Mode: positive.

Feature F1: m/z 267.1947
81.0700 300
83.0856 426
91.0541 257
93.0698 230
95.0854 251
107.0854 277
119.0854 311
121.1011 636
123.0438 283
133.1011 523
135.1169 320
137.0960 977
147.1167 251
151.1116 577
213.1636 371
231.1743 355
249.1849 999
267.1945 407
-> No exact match. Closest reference: FA 18:2;O3 ([M+H-2H2O]+ 293.2111), shifted by -26.0157 (-C2H2). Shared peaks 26, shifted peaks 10. Ion formula C16H27O3+. Treat the relationship as a lead only. Retention 4.5 min.
Peak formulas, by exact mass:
- 267.1945 precursor
- 249.1849 C16H25O2+ (loss of H2O)
- 231.1743 C16H23O+ (loss of 2 H2O)
- 213.1636 C16H21+ (loss of 3 H2O)
- 151.1116 C10H15O+ (loss of C6H12O2)
- 147.1167 C11H15+ (loss of C5H12O3)
- 137.0960 C9H13O+ (loss of C7H14O2)
- 135.1169 C10H15+ (loss of C6H12O3)
- 133.1011 C10H13+ (loss of C6H14O3)
- 121.1011 C9H13+ (loss of C7H14O3)
- 119.0854 C9H11+ (loss of C7H16O3)
- 107.0854 C8H11+ (loss of C8H16O3)
- 95.0854 C7H11+ (loss of C9H16O3)
- 93.0698 C7H9+ (loss of C9H18O3)
- 91.0541 C7H7+ (loss of C9H20O3)
- 83.0856 C6H11+ (loss of C10H16O3)
- 81.0700 C6H9+ (loss of C10H18O3)

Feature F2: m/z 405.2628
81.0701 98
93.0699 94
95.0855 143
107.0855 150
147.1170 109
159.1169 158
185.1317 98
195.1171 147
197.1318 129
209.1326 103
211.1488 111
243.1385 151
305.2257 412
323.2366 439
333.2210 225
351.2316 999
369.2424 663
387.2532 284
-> [M+H]+ of 3a-7,12-diketo-cholanic-acid (C24H36O5); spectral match. OC(=O)CCC(C)C1CCC2C3C(=O)CC4CC(O)CCC4(C)C3CC(=O)C12C. Retention 4.4 min.
Peak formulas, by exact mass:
- 387.2532 C24H35O4+ (loss of H2O)
- 369.2424 C24H33O3+ (loss of 2 H2O)
- 351.2316 C24H31O2+ (loss of 3 H2O)
- 333.2210 C24H29O+ (loss of H8O4)
- 323.2366 C23H31O+ (loss of CH6O4)
- 305.2257 C23H29+ (loss of CH8O5)
- 243.1385 C16H19O2+ (loss of C8H18O3)
- 211.1488 C16H19+ (loss of C8H18O5)
- 209.1326 C16H17+ (loss of C8H20O5)
- 197.1318 C15H17+
- 195.1171 C15H15+
- 185.1317 C14H17+
- 159.1169 C12H15+
- 147.1170 C11H15+
- 107.0855 C8H11+
- 95.0855 C7H11+
- 93.0699 C7H9+

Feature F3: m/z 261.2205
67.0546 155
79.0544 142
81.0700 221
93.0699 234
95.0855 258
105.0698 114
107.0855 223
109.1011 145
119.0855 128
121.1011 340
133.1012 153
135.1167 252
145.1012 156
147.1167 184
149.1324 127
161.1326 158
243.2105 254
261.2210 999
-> Composition C18H29O+; not identified further. Likely class: Fatty Acyls. Retention 4.4 min.
Peak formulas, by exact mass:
- 261.2210 precursor
- 243.2105 C18H27+ (loss of H2O)
- 161.1326 C12H17+ (loss of C6H12O)
- 149.1324 C11H17+ (loss of C7H12O)
- 147.1167 C11H15+ (loss of C7H14O)
- 145.1012 C11H13+ (loss of C7H16O)
- 135.1167 C10H15+ (loss of C8H14O)
- 133.1012 C10H13+ (loss of C8H16O)
- 121.1011 C9H13+ (loss of C9H16O)
- 119.0855 C9H11+ (loss of C9H18O)
- 109.1011 C8H13+ (loss of C10H16O)
- 107.0855 C8H11+ (loss of C10H18O)
- 105.0698 C8H9+ (loss of C10H20O)
- 95.0855 C7H11+ (loss of C11H18O)
- 93.0699 C7H9+ (loss of C11H20O)
- 81.0700 C6H9+ (loss of C12H20O)
- 79.0544 C6H7+ (loss of C12H22O)
- 67.0546 C5H7+ (loss of C13H22O)

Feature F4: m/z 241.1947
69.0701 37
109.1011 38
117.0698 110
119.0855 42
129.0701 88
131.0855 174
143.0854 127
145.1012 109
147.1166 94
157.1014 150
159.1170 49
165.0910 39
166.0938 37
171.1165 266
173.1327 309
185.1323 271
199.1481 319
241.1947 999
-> Composition C18H25+; not identified further. Retention 4.4 min.
Peak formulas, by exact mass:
- 241.1947 precursor
- 199.1481 C15H19+ (loss of C3H6)
- 185.1323 C14H17+ (loss of C4H8)
- 173.1327 C13H17+ (loss of C5H8)
- 171.1165 C13H15+ (loss of C5H10)
- 159.1170 C12H15+ (loss of C6H10)
- 157.1014 C12H13+ (loss of C6H12)
- 147.1166 C11H15+ (loss of C7H10)
- 145.1012 C11H13+ (loss of C7H12)
- 143.0854 C11H11+ (loss of C7H14)
- 131.0855 C10H11+ (loss of C8H14)
- 129.0701 C10H9+ (loss of C8H16)
- 119.0855 C9H11+ (loss of C9H14)
- 117.0698 C9H9+ (loss of C9H16)
- 109.1011 C8H13+ (loss of C10H12)
- 69.0701 C5H9+ (loss of C13H16)

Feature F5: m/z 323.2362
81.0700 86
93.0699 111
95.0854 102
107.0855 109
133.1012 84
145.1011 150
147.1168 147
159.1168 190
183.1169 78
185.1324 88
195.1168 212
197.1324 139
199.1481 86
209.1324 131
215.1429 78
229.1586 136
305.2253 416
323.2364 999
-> Composition C23H31O+; not identified further. May be an in-source fragment of F2. Retention 4.4 min.
Peak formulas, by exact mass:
- 323.2364 precursor
- 305.2253 C23H29+ (loss of H2O)
- 229.1586 C16H21O+ (loss of C7H10)
- 215.1429 C15H19O+ (loss of C8H12)
- 209.1324 C16H17+ (loss of C7H14O)
- 199.1481 C15H19+ (loss of C8H12O)
- 197.1324 C15H17+ (loss of C8H14O)
- 195.1168 C15H15+ (loss of C8H16O)
- 185.1324 C14H17+ (loss of C9H14O)
- 183.1169 C14H15+ (loss of C9H16O)
- 159.1168 C12H15+ (loss of C11H16O)
- 147.1168 C11H15+ (loss of C12H16O)
- 145.1011 C11H13+ (loss of C12H18O)
- 133.1012 C10H13+ (loss of C13H18O)
- 107.0855 C8H11+
- 95.0854 C7H11+
- 93.0699 C7H9+
- 81.0700 C6H9+

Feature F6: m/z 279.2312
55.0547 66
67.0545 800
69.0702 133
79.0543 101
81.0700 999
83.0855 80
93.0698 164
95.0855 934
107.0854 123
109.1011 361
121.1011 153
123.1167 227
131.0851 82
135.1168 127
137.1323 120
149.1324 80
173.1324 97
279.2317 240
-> Composition C18H31O2+; not identified further. Likely class: Fatty Acyls. Retention 4.5 min.
Peak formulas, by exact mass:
- 279.2317 precursor
- 149.1324 C11H17+ (loss of C7H14O2)
- 137.1323 C10H17+ (loss of C8H14O2)
- 135.1168 C10H15+ (loss of C8H16O2)
- 131.0851 C10H11+ (loss of C8H20O2)
- 123.1167 C9H15+ (loss of C9H16O2)
- 121.1011 C9H13+ (loss of C9H18O2)
- 109.1011 C8H13+ (loss of C10H18O2)
- 107.0854 C8H11+ (loss of C10H20O2)
- 95.0855 C7H11+ (loss of C11H20O2)
- 93.0698 C7H9+ (loss of C11H22O2)
- 83.0855 C6H11+ (loss of C12H20O2)
- 81.0700 C6H9+ (loss of C12H22O2)
- 79.0543 C6H7+
- 69.0702 C5H9+
- 67.0545 C5H7+
- 55.0547 C4H7+

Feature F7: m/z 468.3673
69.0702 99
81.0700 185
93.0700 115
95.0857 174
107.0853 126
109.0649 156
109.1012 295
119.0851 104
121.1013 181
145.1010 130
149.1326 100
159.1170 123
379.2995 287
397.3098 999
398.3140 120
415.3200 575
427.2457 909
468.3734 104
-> C27H50NO5+; most likely C27H46O5 as [M+NH4]+. No structure assigned. Retention 4.4 min.
Peak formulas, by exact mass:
- 468.3734 precursor
- 415.3200 C27H43O3+ (loss of 2 H2O + NH3)
- 397.3098 C27H41O2+ (loss of H9NO3)
- 379.2995 C27H39O+ (loss of H11NO4)
- 159.1170 C12H15+
- 149.1326 C11H17+
- 145.1010 C11H13+
- 121.1013 C9H13+
- 119.0851 C9H11+
- 109.1012 C8H13+
- 109.0649 C7H9O+
- 107.0853 C8H11+
- 95.0857 C7H11+
- 93.0700 C7H9+
- 81.0700 C6H9+
- 69.0702 C5H9+

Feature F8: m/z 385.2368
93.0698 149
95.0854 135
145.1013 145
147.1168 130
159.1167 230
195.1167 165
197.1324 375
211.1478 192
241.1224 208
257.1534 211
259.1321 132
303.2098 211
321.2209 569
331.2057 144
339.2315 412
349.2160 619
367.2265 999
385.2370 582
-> Composition C24H33O4+; not identified further. Likely class: Steroids and steroid derivatives. Retention 4.5 min.
Peak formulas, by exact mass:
- 385.2370 precursor
- 367.2265 C24H31O3+ (loss of H2O)
- 349.2160 C24H29O2+ (loss of 2 H2O)
- 339.2315 C23H31O2+ (loss of CH2O2)
- 331.2057 C24H27O+ (loss of 3 H2O)
- 321.2209 C23H29O+ (loss of CH2O2 + H2O)
- 303.2098 C23H27+ (loss of CH6O4)
- 259.1321 C16H19O3+ (loss of C8H14O)
- 257.1534 C17H21O2+ (loss of C7H12O2)
- 241.1224 C16H17O2+ (loss of C8H16O2)
- 211.1478 C16H19+ (loss of C8H14O4)
- 197.1324 C15H17+ (loss of C9H16O4)
- 195.1167 C15H15+ (loss of C9H18O4)
- 159.1167 C12H15+
- 147.1168 C11H15+
- 145.1013 C11H13+
- 95.0854 C7H11+
- 93.0698 C7H9+

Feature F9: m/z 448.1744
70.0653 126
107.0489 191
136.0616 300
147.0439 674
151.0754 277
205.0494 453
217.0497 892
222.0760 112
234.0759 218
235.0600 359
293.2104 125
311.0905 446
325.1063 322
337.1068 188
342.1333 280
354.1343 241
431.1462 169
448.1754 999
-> C26H26NO6+; most likely C26H25NO6 as [M+H]+. No structure assigned. Retention 4.2 min.
Peak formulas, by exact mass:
- 448.1754 precursor
- 354.1343 C20H20NO5+ (loss of C6H6O)
- 342.1333 C19H20NO5+ (loss of C7H6O)
- 337.1068 C20H17O5+ (loss of C6H9NO)
- 325.1063 C19H17O5+ (loss of C7H9NO)
- 311.0905 C18H15O5+ (loss of C8H11NO)
- 235.0600 C12H11O5+
- 234.0759 C12H12NO4+
- 222.0760 C11H12NO4+
- 217.0497 C12H9O4+
- 205.0494 C11H9O4+
- 151.0754 C9H11O2+
- 147.0439 C9H7O2+
- 107.0489 C7H7O+
- 70.0653 C4H8N+

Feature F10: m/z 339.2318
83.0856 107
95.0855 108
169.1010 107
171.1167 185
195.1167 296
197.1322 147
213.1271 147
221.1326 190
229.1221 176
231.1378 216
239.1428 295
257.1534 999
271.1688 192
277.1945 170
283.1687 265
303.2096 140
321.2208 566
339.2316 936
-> Tentative composition C23H31O2+. Retention 4.2 min.
Peak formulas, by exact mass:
- 339.2316 precursor
- 321.2208 C23H29O+ (loss of H2O)
- 303.2096 C23H27+ (loss of 2 H2O)
- 283.1687 C19H23O2+ (loss of C4H8)
- 277.1945 C21H25+ (loss of C2H6O2)
- 271.1688 C18H23O2+ (loss of C5H8)
- 257.1534 C17H21O2+ (loss of C6H10)
- 239.1428 C17H19O+ (loss of C6H12O)
- 231.1378 C15H19O2+ (loss of C8H12)
- 229.1221 C15H17O2+ (loss of C8H14)
- 221.1326 C17H17+ (loss of C6H14O2)
- 213.1271 C15H17O+ (loss of C8H14O)
- 197.1322 C15H17+ (loss of C8H14O2)
- 195.1167 C15H15+ (loss of C8H16O2)
- 171.1167 C13H15+ (loss of C10H16O2)
- 169.1010 C13H13+ (loss of C10H18O2)
- 95.0855 C7H11+
- 83.0856 C6H11+

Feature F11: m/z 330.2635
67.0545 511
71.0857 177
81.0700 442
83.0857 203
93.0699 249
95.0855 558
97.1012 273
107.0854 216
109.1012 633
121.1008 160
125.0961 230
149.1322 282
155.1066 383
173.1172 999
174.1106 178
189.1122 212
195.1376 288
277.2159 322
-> C18H36NO4+; most likely C18H32O4 as [M+NH4]+. No structure assigned. Retention 4.4 min.
Peak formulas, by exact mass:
- 277.2159 C18H29O2+ (loss of 2 H2O + NH3)
- 189.1122 C9H17O4+ (loss of C9H19N)
- 173.1172 C9H17O3+ (loss of C9H19NO)
- 155.1066 C9H15O2+ (loss of C9H21NO2)
- 149.1322 C11H17+ (loss of C7H19NO4)
- 125.0961 C8H13O+
- 121.1008 C9H13+
- 109.1012 C8H13+
- 107.0854 C8H11+
- 97.1012 C7H13+
- 95.0855 C7H11+
- 93.0699 C7H9+
- 83.0857 C6H11+
- 81.0700 C6H9+
- 71.0857 C5H11+
- 67.0545 C5H7+

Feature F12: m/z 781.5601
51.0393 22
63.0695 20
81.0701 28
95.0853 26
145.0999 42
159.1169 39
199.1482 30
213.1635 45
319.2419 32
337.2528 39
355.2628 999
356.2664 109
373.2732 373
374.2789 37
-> Composition C48H77O8+; not identified further. Retention 4.3 min.
Peak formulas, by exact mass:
- 373.2732 C24H37O3+
- 355.2628 C24H35O2+
- 213.1635 C16H21+

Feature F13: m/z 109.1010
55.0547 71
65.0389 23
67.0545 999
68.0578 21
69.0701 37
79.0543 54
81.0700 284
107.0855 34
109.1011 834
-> Composition C8H13+; not identified further. Retention 4.4 min.
Peak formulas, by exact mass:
- 109.1011 precursor
- 81.0700 C6H9+ (loss of C2H4)
- 79.0543 C6H7+ (loss of C2H6)
- 67.0545 C5H7+ (loss of C3H6)
- 55.0547 C4H7+ (loss of C4H6)

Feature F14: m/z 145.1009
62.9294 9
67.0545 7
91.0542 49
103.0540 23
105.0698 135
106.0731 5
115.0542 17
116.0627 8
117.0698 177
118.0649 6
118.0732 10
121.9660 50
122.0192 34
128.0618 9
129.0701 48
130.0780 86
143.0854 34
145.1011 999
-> Composition C11H13+; not identified further. Retention 4.5 min.
Peak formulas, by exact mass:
- 145.1011 precursor
- 130.0780 C10H10+•
- 129.0701 C10H9+ (loss of CH4)
- 117.0698 C9H9+ (loss of C2H4)
- 115.0542 C9H7+ (loss of C2H6)
- 105.0698 C8H9+ (loss of C3H4)
- 103.0540 C8H7+ (loss of C3H6)
- 91.0542 C7H7+ (loss of C4H6)

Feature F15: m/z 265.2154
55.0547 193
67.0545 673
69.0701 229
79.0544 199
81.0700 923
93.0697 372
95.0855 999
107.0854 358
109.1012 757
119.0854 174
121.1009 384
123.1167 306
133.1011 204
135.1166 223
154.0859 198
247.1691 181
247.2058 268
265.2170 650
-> Composition C17H29O2+; not identified further. Likely class: Fatty Acyls. Retention 4.3 min.
Peak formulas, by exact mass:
- 265.2170 precursor
- 247.2058 C17H27O+ (loss of H2O)
- 135.1166 C10H15+ (loss of C7H14O2)
- 133.1011 C10H13+ (loss of C7H16O2)
- 123.1167 C9H15+ (loss of C8H14O2)
- 121.1009 C9H13+ (loss of C8H16O2)
- 119.0854 C9H11+ (loss of C8H18O2)
- 109.1012 C8H13+ (loss of C9H16O2)
- 107.0854 C8H11+ (loss of C9H18O2)
- 95.0855 C7H11+ (loss of C10H18O2)
- 93.0697 C7H9+ (loss of C10H20O2)
- 81.0700 C6H9+ (loss of C11H20O2)
- 79.0544 C6H7+ (loss of C11H22O2)
- 69.0701 C5H9+ (loss of C12H20O2)
- 67.0545 C5H7+ (loss of C12H22O2)
- 55.0547 C4H7+

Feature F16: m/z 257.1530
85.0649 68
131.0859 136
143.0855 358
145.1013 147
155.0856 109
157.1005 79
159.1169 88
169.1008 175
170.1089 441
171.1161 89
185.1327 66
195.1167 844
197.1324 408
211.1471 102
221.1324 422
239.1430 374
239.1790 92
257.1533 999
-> Composition C17H21O2+; not identified further. Retention 4.3 min.
Peak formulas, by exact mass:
- 257.1533 precursor
- 239.1430 C17H19O+ (loss of H2O)
- 221.1324 C17H17+ (loss of 2 H2O)
- 197.1324 C15H17+ (loss of C2H4O2)
- 195.1167 C15H15+ (loss of C2H6O2)
- 185.1327 C14H17+ (loss of C3H4O2)
- 171.1161 C13H15+ (loss of C4H6O2)
- 170.1089 C13H14+•
- 169.1008 C13H13+ (loss of C4H8O2)
- 159.1169 C12H15+ (loss of C5H6O2)
- 157.1005 C12H13+ (loss of C5H8O2)
- 155.0856 C12H11+ (loss of C5H10O2)
- 145.1013 C11H13+ (loss of C6H8O2)
- 143.0855 C11H11+ (loss of C6H10O2)
- 131.0859 C10H11+ (loss of C7H10O2)
- 85.0649 C5H9O+ (loss of C12H12O)

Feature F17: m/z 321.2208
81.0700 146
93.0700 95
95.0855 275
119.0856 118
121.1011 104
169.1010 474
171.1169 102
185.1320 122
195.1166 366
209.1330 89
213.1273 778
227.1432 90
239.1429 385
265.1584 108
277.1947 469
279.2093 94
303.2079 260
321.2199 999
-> Tentative composition C23H29O+. Retention 4.3 min.
Peak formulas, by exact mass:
- 321.2199 precursor
- 277.1947 C21H25+ (loss of C2H4O)
- 265.1584 C19H21O+ (loss of C4H8)
- 239.1429 C17H19O+ (loss of C6H10)
- 227.1432 C16H19O+ (loss of C7H10)
- 213.1273 C15H17O+ (loss of C8H12)
- 209.1330 C16H17+ (loss of C7H12O)
- 195.1166 C15H15+ (loss of C8H14O)
- 185.1320 C14H17+ (loss of C9H12O)
- 171.1169 C13H15+ (loss of C10H14O)
- 169.1010 C13H13+ (loss of C10H16O)
- 121.1011 C9H13+
- 119.0856 C9H11+
- 95.0855 C7H11+
- 93.0700 C7H9+
- 81.0700 C6H9+

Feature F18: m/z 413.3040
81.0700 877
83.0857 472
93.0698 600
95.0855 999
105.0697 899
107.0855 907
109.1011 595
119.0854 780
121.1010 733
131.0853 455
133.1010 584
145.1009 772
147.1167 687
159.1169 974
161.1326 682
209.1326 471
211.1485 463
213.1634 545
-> Composition C27H41O3+; not identified further. Retention 4.5 min.
Peak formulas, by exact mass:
- 213.1634 C16H21+
- 211.1485 C16H19+
- 209.1326 C16H17+
- 161.1326 C12H17+
- 159.1169 C12H15+
- 147.1167 C11H15+
- 145.1009 C11H13+
- 133.1010 C10H13+
- 131.0853 C10H11+
- 121.1010 C9H13+
- 119.0854 C9H11+
- 109.1011 C8H13+
- 107.0855 C8H11+
- 105.0697 C8H9+
- 95.0855 C7H11+
- 93.0698 C7H9+
- 83.0857 C6H11+
- 81.0700 C6H9+

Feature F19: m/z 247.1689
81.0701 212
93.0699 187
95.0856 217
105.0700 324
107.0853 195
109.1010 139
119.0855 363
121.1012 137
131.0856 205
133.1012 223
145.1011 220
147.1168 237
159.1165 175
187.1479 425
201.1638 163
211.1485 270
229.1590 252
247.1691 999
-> Composition C16H23O2+; not identified further. May be an in-source fragment of F15. Retention 4.3 min.
Peak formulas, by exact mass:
- 247.1691 precursor
- 229.1590 C16H21O+ (loss of H2O)
- 211.1485 C16H19+ (loss of 2 H2O)
- 201.1638 C15H21+ (loss of CH2O2)
- 187.1479 C14H19+ (loss of C2H4O2)
- 159.1165 C12H15+ (loss of C4H8O2)
- 147.1168 C11H15+ (loss of C5H8O2)
- 145.1011 C11H13+ (loss of C5H10O2)
- 133.1012 C10H13+ (loss of C6H10O2)
- 131.0856 C10H11+ (loss of C6H12O2)
- 121.1012 C9H13+ (loss of C7H10O2)
- 119.0855 C9H11+ (loss of C7H12O2)
- 109.1010 C8H13+ (loss of C8H10O2)
- 107.0853 C8H11+ (loss of C8H12O2)
- 105.0700 C8H9+ (loss of C8H14O2)
- 95.0856 C7H11+ (loss of C9H12O2)
- 93.0699 C7H9+ (loss of C9H14O2)
- 81.0701 C6H9+ (loss of C10H14O2)

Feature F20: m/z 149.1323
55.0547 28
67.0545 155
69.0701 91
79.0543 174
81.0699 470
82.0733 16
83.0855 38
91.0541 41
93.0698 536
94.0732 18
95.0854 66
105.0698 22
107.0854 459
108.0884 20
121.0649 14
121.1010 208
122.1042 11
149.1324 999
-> Composition C11H17+; not identified further. Retention 4.4 min.
Peak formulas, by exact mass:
- 149.1324 precursor
- 121.1010 C9H13+ (loss of C2H4)
- 107.0854 C8H11+ (loss of C3H6)
- 105.0698 C8H9+ (loss of C3H8)
- 95.0854 C7H11+ (loss of C4H6)
- 93.0698 C7H9+ (loss of C4H8)
- 91.0541 C7H7+ (loss of C4H10)
- 83.0855 C6H11+ (loss of C5H6)
- 81.0699 C6H9+ (loss of C5H8)
- 79.0543 C6H7+ (loss of C5H10)
- 69.0701 C5H9+ (loss of C6H8)
- 67.0545 C5H7+ (loss of C6H10)
- 55.0547 C4H7+ (loss of C7H10)

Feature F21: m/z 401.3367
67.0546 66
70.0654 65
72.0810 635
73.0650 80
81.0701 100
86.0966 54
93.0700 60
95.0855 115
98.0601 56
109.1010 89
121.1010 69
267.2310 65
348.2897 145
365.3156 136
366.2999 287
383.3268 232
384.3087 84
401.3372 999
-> C22H45N2O4+; most likely C22H44N2O4 as [M+H]+. No structure assigned. Retention 4.2 min.
Peak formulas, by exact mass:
- 401.3372 precursor
- 383.3268 C22H43N2O3+ (loss of H2O)
- 366.2999 C22H40NO3+ (loss of H2O + NH3)
- 365.3156 C22H41N2O2+ (loss of 2 H2O)
- 348.2897 C22H38NO2+ (loss of 2 H2O + NH3)
- 267.2310 C17H31O2+ (loss of C5H14N2O2)
- 121.1010 C9H13+
- 109.1010 C8H13+
- 98.0601 C5H8NO+
- 95.0855 C7H11+
- 93.0700 C7H9+
- 86.0966 C5H12N+
- 81.0701 C6H9+
- 73.0650 C4H9O+
- 72.0810 C4H10N+
- 70.0654 C4H8N+
- 67.0546 C5H7+

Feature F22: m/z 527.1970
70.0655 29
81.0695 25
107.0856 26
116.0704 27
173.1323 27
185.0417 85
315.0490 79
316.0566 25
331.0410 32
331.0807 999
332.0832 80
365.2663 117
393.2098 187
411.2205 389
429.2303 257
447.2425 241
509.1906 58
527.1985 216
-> Not annotated. Retention 4.3 min.

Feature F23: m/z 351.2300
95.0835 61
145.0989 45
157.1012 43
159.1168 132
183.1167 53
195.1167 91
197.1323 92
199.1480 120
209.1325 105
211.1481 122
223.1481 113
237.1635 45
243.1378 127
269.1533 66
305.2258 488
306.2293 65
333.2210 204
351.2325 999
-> Composition C24H31O2+; not identified further. Likely class: Steroids and steroid derivatives. May be an in-source fragment. Retention 4.4 min.
Peak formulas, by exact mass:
- 351.2325 precursor
- 333.2210 C24H29O+ (loss of H2O)
- 305.2258 C23H29+ (loss of CH2O2)
- 269.1533 C18H21O2+ (loss of C6H10)
- 243.1378 C16H19O2+ (loss of C8H12)
- 237.1635 C18H21+ (loss of C6H10O2)
- 223.1481 C17H19+ (loss of C7H12O2)
- 211.1481 C16H19+ (loss of C8H12O2)
- 209.1325 C16H17+ (loss of C8H14O2)
- 199.1480 C15H19+ (loss of C9H12O2)
- 197.1323 C15H17+ (loss of C9H14O2)
- 195.1167 C15H15+ (loss of C9H16O2)
- 183.1167 C14H15+ (loss of C10H16O2)
- 159.1168 C12H15+ (loss of C12H16O2)
- 157.1012 C12H13+ (loss of C12H18O2)

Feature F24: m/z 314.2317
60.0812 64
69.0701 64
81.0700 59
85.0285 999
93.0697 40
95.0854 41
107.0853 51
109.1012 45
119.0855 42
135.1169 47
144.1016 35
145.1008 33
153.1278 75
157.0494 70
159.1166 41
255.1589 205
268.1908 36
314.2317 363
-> CAR 10:1, C17H31NO4, [M+H]+; acylcarnitine by its class-specific fragments. Retention 4.3 min.
Peak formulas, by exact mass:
- 314.2317 precursor
- 255.1589 C14H23O4+ (loss of C3H9N)
- 159.1166 C12H15+ (loss of C5H17NO4)
- 157.0494 C7H9O4+ (loss of C10H23N)
- 153.1278 C10H17O+ (loss of C7H15NO3)
- 135.1169 C10H15+ (loss of C7H17NO4)
- 119.0855 C9H11+ (loss of C8H21NO4)
- 109.1012 C8H13+
- 107.0853 C8H11+
- 95.0854 C7H11+
- 85.0285 C4H5O2+
- 81.0700 C6H9+
- 69.0701 C5H9+
- 60.0812 C3H10N+

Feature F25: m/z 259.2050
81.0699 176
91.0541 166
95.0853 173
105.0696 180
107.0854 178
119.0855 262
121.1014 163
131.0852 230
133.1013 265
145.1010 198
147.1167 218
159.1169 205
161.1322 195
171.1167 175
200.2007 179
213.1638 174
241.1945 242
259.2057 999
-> Composition C18H27O+; not identified further. Retention 4.2 min.
Peak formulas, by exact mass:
- 259.2057 precursor
- 241.1945 C18H25+ (loss of H2O)
- 213.1638 C16H21+ (loss of C2H6O)
- 171.1167 C13H15+ (loss of C5H12O)
- 161.1322 C12H17+ (loss of C6H10O)
- 159.1169 C12H15+ (loss of C6H12O)
- 147.1167 C11H15+ (loss of C7H12O)
- 145.1010 C11H13+ (loss of C7H14O)
- 133.1013 C10H13+ (loss of C8H14O)
- 131.0852 C10H11+ (loss of C8H16O)
- 121.1014 C9H13+ (loss of C9H14O)
- 119.0855 C9H11+ (loss of C9H16O)
- 107.0854 C8H11+ (loss of C10H16O)
- 105.0696 C8H9+ (loss of C10H18O)
- 95.0853 C7H11+ (loss of C11H16O)
- 91.0541 C7H7+ (loss of C11H20O)
- 81.0699 C6H9+ (loss of C12H18O)

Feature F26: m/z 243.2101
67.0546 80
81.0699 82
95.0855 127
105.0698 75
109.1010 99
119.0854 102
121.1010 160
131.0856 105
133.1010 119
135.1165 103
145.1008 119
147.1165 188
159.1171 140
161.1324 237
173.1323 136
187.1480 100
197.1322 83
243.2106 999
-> Composition C18H27+; not identified further. Retention 4.4 min.
Peak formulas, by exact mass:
- 243.2106 precursor
- 187.1480 C14H19+ (loss of C4H8)
- 173.1323 C13H17+ (loss of C5H10)
- 161.1324 C12H17+ (loss of C6H10)
- 159.1171 C12H15+ (loss of C6H12)
- 147.1165 C11H15+ (loss of C7H12)
- 145.1008 C11H13+ (loss of C7H14)
- 135.1165 C10H15+ (loss of C8H12)
- 133.1010 C10H13+ (loss of C8H14)
- 131.0856 C10H11+ (loss of C8H16)
- 121.1010 C9H13+ (loss of C9H14)
- 119.0854 C9H11+ (loss of C9H16)
- 109.1010 C8H13+ (loss of C10H14)
- 105.0698 C8H9+ (loss of C10H18)
- 95.0855 C7H11+ (loss of C11H16)
- 81.0699 C6H9+ (loss of C12H18)
- 67.0546 C5H7+ (loss of C13H20)

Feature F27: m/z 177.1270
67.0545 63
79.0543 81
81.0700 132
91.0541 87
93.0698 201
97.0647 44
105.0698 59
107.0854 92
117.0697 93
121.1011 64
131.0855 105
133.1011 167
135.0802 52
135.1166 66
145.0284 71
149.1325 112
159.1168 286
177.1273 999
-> Composition C12H17O+; not identified further. Retention 4.4 min.
Peak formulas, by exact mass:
- 177.1273 precursor
- 159.1168 C12H15+ (loss of H2O)
- 149.1325 C11H17+ (loss of CO)
- 135.1166 C10H15+ (loss of C2H2O)
- 135.0802 C9H11O+ (loss of C3H6)
- 133.1011 C10H13+ (loss of C2H4O)
- 131.0855 C10H11+ (loss of C2H6O)
- 121.1011 C9H13+ (loss of C3H4O)
- 117.0697 C9H9+ (loss of C3H8O)
- 107.0854 C8H11+ (loss of C4H6O)
- 105.0698 C8H9+ (loss of C4H8O)
- 97.0647 C6H9O+ (loss of C6H8)
- 93.0698 C7H9+ (loss of C5H8O)
- 91.0541 C7H7+ (loss of C5H10O)
- 81.0700 C6H9+ (loss of C6H8O)
- 79.0543 C6H7+ (loss of C6H10O)
- 67.0545 C5H7+ (loss of C7H10O)

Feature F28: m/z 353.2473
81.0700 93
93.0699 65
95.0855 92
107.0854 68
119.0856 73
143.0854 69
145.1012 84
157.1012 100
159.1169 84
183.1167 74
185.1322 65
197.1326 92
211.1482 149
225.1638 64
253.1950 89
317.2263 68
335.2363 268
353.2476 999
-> Composition C24H33O2+; not identified further. Likely class: Steroids and steroid derivatives. Retention 4.2 min.
Peak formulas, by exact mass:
- 353.2476 precursor
- 335.2363 C24H31O+ (loss of H2O)
- 317.2263 C24H29+ (loss of 2 H2O)
- 253.1950 C19H25+ (loss of C5H8O2)
- 225.1638 C17H21+ (loss of C7H12O2)
- 211.1482 C16H19+ (loss of C8H14O2)
- 197.1326 C15H17+ (loss of C9H16O2)
- 185.1322 C14H17+ (loss of C10H16O2)
- 183.1167 C14H15+ (loss of C10H18O2)
- 159.1169 C12H15+ (loss of C12H18O2)
- 157.1012 C12H13+ (loss of C12H20O2)
- 145.1012 C11H13+
- 143.0854 C11H11+
- 119.0856 C9H11+
- 107.0854 C8H11+
- 95.0855 C7H11+
- 93.0699 C7H9+
- 81.0700 C6H9+

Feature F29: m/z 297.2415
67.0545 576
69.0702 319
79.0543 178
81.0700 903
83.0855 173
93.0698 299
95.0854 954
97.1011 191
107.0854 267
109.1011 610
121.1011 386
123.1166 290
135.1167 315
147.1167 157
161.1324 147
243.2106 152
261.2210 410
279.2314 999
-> Composition C18H33O3+; not identified further. Retention 4.4 min.
Peak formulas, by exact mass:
- 279.2314 C18H31O2+ (loss of H2O)
- 261.2210 C18H29O+ (loss of 2 H2O)
- 243.2106 C18H27+ (loss of 3 H2O)
- 161.1324 C12H17+ (loss of C6H16O3)
- 147.1167 C11H15+ (loss of C7H18O3)
- 135.1167 C10H15+ (loss of C8H18O3)
- 123.1166 C9H15+ (loss of C9H18O3)
- 121.1011 C9H13+ (loss of C9H20O3)
- 109.1011 C8H13+ (loss of C10H20O3)
- 107.0854 C8H11+ (loss of C10H22O3)
- 97.1011 C7H13+
- 95.0854 C7H11+
- 93.0698 C7H9+
- 83.0855 C6H11+
- 81.0700 C6H9+
- 79.0543 C6H7+
- 69.0702 C5H9+
- 67.0545 C5H7+

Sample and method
Organism or sample type: Homo sapiens
Acquired on: Q Exactive
Preparation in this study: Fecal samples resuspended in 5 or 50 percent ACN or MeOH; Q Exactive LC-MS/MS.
Extract: 5% acetonitrile
Material: feces
Dataset: Fecal characterization test dataset
